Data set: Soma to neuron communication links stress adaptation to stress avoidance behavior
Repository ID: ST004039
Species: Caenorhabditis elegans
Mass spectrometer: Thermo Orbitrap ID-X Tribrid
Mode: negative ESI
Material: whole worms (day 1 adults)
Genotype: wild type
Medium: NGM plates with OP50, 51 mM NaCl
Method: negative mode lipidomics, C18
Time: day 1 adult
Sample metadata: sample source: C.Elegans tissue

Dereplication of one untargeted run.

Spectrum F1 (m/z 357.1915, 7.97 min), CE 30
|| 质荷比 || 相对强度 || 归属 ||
|| 59.0140 || 100 || C2H3O2- ||
|| 84.0765 || 31 ||  ||
|| 87.0088 || 39 || C3H3O3- ||
|| 97.0658 || 36 || C6H9O- ||
|| 113.0611 || 30 || C6H9O2- ||
|| 143.0709 || 40 || C7H11O3- ||
ID: The ion is C18H29O7-. Confidence 0.99.

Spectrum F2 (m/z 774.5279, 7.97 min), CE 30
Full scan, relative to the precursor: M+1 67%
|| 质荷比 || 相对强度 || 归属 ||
|| 139.1607 || 8 ||  ||
|| 140.0119 || 9 || C2H7NO4P- ||
|| 227.2010 || 14 || C14H27O2- ||
|| 227.8799 || 8 ||  ||
|| 251.2011 || 12 || C16H27O2- ||
|| 253.2186 || 34 ||  ||
|| 265.2163 || 37 || C17H29O2- ||
|| 267.2374 || 9 ||  ||
|| 279.2337 || 25 || C18H31O2- ||
|| 283.2641 || 48 || C18H35O2- ||
|| 293.2125 || 100 || C18H29O3- ||
|| 700.4934 || 25 || C38H71NO8P- (loss of C3H6O2) ||
ID: Level 3: PC 14:0_17:2 | C39H74NO8P | [M+CH3COO]-.

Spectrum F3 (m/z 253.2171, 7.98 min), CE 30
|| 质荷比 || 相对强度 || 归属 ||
|| 102.0182 || 10 ||  ||
|| 104.0024 || 9 ||  ||
|| 143.0822 || 10 ||  ||
|| 168.2037 || 10 ||  ||
|| 197.8847 || 9 ||  ||
|| 209.1547 || 80 || C13H21O2- (loss of C3H8) ||
|| 253.2172 || 100 || precursor ||
ID: The ion is C16H29O2-. May be an in-source fragment. Confidence 0.99.

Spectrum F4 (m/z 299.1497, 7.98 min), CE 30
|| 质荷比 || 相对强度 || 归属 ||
|| 59.0137 || 62 || C2H3O2- ||
|| 87.0089 || 62 || C3H3O3- ||
|| 87.0458 || 26 || C4H7O2- ||
|| 299.1508 || 100 || precursor ||
ID: The ion is C15H23O6-. Confidence 0.95.

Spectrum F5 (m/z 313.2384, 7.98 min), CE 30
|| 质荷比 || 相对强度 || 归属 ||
|| 59.0137 || 100 || C2H3O2- ||
|| 64.9571 || 18 ||  ||
|| 151.1165 || 22 ||  ||
|| 186.8258 || 23 ||  ||
|| 255.1966 || 23 || C15H27O3- (loss of C3H6O) ||
|| 313.2383 || 55 || precursor ||
ID: The ion is C18H33O4-. Confidence 0.94.

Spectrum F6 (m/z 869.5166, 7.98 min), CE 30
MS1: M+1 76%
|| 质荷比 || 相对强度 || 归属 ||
|| 152.9961 || 8 || C3H6O5P- ||
|| 227.1432 || 8 || C16H19O- ||
|| 241.0117 || 45 || C6H10O8P- ||
|| 257.2303 || 12 ||  ||
|| 269.2479 || 43 || C17H33O2- ||
|| 288.2083 || 8 ||  ||
|| 301.2149 || 19 ||  ||
|| 344.9523 || 8 ||  ||
|| 361.9124 || 8 ||  ||
|| 405.2430 || 27 || C27H33O3- ||
|| 561.3691 || 9 ||  ||
|| 567.2928 || 20 || C26H48O11P- ||
|| 869.5184 || 100 || precursor ||
ID: The ion is C46H78O13P-. Class: Glycerophospholipids. Confidence 1.00.

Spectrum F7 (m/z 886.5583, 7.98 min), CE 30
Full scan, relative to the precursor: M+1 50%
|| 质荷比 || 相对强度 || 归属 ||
|| 130.8604 || 19 ||  ||
|| 301.2164 || 92 || C20H29O2- ||
|| 303.2330 || 100 || C20H31O2- ||
|| 557.6865 || 20 ||  ||
|| 726.8148 || 19 ||  ||
|| 812.5340 || 30 ||  ||
ID: C50H81NO10P-; most likely C48H78NO8P as [M+CH3COO]-. No structure assigned. Class: Glycerophospholipids. Confidence 0.93.

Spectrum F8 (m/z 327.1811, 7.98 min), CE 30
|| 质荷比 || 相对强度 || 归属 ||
|| 59.0139 || 100 || C2H3O2- ||
|| 70.0852 || 31 ||  ||
|| 113.0602 || 45 || C6H9O2- ||
|| 273.2628 || 30 ||  ||
ID: The ion is C17H27O6-. Confidence 0.94.

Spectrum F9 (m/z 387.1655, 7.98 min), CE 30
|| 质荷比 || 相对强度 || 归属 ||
|| 59.0139 || 100 || C2H3O2- ||
|| 68.9799 || 22 ||  ||
|| 97.0662 || 34 || C6H9O- ||
|| 269.7380 || 25 ||  ||
|| 310.1216 || 25 ||  ||
ID: The ion is C18H27O9-. Confidence 0.90.

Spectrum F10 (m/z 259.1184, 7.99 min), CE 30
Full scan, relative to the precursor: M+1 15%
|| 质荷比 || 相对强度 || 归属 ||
|| 57.0345 || 15 || C3H5O- ||
|| 59.0138 || 61 || C2H3O2- ||
|| 73.0295 || 13 || C3H5O2- ||
|| 87.0086 || 100 || C3H3O3- ||
|| 111.0820 || 15 || C7H11O- ||
|| 139.8974 || 12 ||  ||
|| 259.1193 || 93 || precursor ||
ID: The ion is C12H19O6-. Confidence 1.00.

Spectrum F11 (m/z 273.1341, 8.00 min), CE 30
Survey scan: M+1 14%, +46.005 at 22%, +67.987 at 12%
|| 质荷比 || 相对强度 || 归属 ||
|| 57.0343 || 45 || C3H5O- ||
|| 59.0139 || 100 || C2H3O2- ||
|| 87.0088 || 42 || C3H3O3- ||
|| 103.9754 || 23 ||  ||
|| 213.0770 || 73 || C10H13O5- (loss of C3H8O) ||
|| 273.1350 || 85 || precursor ||
ID: The ion is C13H21O6-. Confidence 1.00.

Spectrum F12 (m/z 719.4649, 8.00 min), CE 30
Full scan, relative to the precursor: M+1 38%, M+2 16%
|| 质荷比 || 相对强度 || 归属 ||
|| 115.9448 || 17 ||  ||
|| 257.2285 || 25 ||  ||
|| 259.8810 || 15 ||  ||
|| 267.2338 || 95 || C17H31O2- ||
|| 301.2178 || 100 || C20H29O2- ||
|| 607.5479 || 16 ||  ||
ID: C41H68O8P-; most likely C41H69O8P as [M-H]-. No structure assigned. Class: Glycerophospholipids. Confidence 0.97.
Structure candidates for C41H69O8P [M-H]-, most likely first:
  CCC=CCC=CCC=CCC=CCC=CCCCC(=O)OC(COC(=O)CCCCCCCC=CCCCCCCC)COP(=O)(O)OC (49%)
  CCC=CCC=CCC=CCC=CCCCCC(=O)OC(COC(=O)CCCCCCCC=CCC=CCCCCCC)COP(=O)(O)OC (3%)
  CCC=CCC=CCC=CCC=CCC=CCCCC(=O)OCC(COP(=O)(O)OC)OC(=O)CCCCCCCC=CCCCCCCC (in silico) (3%)
  none of these (45%)

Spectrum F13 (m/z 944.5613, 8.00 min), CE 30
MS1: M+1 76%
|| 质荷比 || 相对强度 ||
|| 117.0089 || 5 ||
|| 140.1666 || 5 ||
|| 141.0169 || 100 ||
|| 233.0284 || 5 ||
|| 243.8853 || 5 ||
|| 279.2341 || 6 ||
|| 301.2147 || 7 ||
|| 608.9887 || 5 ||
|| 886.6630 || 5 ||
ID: Not annotated.

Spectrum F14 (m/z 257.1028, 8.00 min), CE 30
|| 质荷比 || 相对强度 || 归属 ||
|| 83.0501 || 51 || C5H7O- ||
|| 87.0089 || 69 || C3H3O3- ||
|| 99.0883 || 41 ||  ||
|| 101.9130 || 41 ||  ||
|| 121.0652 || 48 || C8H9O- ||
|| 132.1482 || 40 ||  ||
|| 133.1141 || 44 ||  ||
|| 137.0604 || 44 || C8H9O2- ||
|| 153.0920 || 87 || C9H13O2- ||
|| 197.0837 || 56 ||  ||
|| 257.1050 || 100 || precursor ||
ID: The ion is C12H17O6-. Confidence 0.92.

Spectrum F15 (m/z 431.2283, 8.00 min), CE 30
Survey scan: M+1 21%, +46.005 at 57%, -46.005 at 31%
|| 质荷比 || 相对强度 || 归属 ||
|| 59.0139 || 100 || C2H3O2- ||
|| 87.0085 || 27 || C3H3O3- ||
|| 143.0717 || 35 || C7H11O3- ||
|| 171.9938 || 23 ||  ||
|| 391.7669 || 29 ||  ||
ID: Best ion formula, uncertain: C21H35O9-. Confidence 0.61.

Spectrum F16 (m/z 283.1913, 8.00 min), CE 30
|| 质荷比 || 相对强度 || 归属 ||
|| 81.0344 || 24 || C5H5O- ||
|| 83.0502 || 36 || C5H7O- ||
|| 99.0452 || 24 || C5H7O2- ||
|| 239.2000 || 27 ||  ||
|| 261.8440 || 22 ||  ||
|| 283.1928 || 100 || precursor ||
ID: The ion is C16H27O4-. Confidence 0.99.

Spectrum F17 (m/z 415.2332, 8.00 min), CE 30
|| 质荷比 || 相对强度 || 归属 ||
|| 59.0138 || 100 || C2H3O2- ||
|| 84.9529 || 13 ||  ||
|| 87.0088 || 18 || C3H3O3- ||
|| 118.9941 || 13 ||  ||
|| 415.2359 || 15 || precursor ||
ID: The ion is C21H35O8-. Confidence 0.91.

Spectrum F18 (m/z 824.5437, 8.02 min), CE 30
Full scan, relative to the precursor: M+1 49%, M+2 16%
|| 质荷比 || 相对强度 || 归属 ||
|| 168.0430 || 5 || C4H11NO4P- ||
|| 203.1805 || 3 ||  ||
|| 224.0693 || 4 ||  ||
|| 241.2172 || 60 || C15H29O2- ||
|| 242.2208 || 2 ||  ||
|| 257.2274 || 17 || C19H29- ||
|| 267.2328 || 6 || C17H31O2- ||
|| 275.2015 || 8 || C18H27O2- ||
|| 301.2172 || 100 || C20H29O2- ||
|| 302.2206 || 6 ||  ||
|| 466.2937 || 12 || C22H45NO7P- ||
|| 750.5078 || 30 || C42H73NO8P- (loss of C3H6O2) ||
|| 751.5106 || 4 ||  ||
ID: Fragments are those of a phosphatidylcholine. Mass fits PC 15:0_20:5, C43H76NO8P, as [M+CH3COO]-. Chain lengths come from the fragments; sn-positions and double-bond positions are open.
